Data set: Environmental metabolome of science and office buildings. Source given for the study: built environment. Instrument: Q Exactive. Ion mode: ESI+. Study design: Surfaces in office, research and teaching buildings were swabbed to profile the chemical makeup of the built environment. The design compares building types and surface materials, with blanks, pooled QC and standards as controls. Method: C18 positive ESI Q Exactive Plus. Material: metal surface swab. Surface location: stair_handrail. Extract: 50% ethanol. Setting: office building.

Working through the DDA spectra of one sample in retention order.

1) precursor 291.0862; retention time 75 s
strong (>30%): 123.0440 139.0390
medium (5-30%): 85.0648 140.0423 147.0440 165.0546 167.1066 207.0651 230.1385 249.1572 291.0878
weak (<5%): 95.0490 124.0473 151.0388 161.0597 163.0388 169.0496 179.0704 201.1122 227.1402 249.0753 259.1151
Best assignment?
C15H14O6, seen as [M+H]+. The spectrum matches epicatechin, Oc1cc(O)c2c(c1)OC(c1ccc(O)c(O)c1)C(O)C2 (MSI level 2). The isomer 3`,4,4`,5,7-Pentahydroxyflavan (Oc1cc(O)c2c(c1)OC(c1ccc(O)c(O)c1)CC2O) fits about as well. Class: Flavonoids.

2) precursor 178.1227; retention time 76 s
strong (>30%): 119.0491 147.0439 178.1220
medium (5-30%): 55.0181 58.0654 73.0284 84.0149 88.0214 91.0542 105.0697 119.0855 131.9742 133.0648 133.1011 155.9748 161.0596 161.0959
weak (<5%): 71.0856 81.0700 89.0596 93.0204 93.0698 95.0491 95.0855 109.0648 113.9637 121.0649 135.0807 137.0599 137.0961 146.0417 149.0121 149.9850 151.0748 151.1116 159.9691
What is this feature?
The ion is C11H16NO+.
Ranked candidates for C11H16NO [M]+: trimethyl(phenacyl)azanium, C[N+](C)(C)CC(=O)c1ccccc1: 0.33; none of these: 0.67

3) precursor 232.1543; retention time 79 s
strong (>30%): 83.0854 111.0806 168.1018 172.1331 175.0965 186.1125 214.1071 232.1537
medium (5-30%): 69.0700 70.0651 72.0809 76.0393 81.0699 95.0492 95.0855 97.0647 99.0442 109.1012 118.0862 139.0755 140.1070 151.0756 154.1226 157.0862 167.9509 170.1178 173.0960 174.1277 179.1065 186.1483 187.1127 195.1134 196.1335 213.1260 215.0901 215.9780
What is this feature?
The ion is C11H22NO4+.

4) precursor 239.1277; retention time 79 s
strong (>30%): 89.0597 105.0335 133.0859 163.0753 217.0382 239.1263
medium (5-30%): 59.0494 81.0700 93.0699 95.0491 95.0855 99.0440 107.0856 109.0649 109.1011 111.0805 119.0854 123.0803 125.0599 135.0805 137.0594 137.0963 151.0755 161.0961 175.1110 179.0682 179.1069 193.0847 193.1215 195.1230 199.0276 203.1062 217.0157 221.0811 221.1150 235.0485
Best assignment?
C13H19O4+; most likely C13H18O4 as [M+H]+. No structure assigned.

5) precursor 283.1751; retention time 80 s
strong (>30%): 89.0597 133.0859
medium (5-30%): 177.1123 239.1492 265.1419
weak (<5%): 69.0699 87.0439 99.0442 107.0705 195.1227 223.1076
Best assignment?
Neutral formula C12H26O7 ([M+H]+); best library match Hexaethylene glycol, SMILES OCCOCCOCCOCCOCCOCCO. Compound class: Organooxygen compounds.
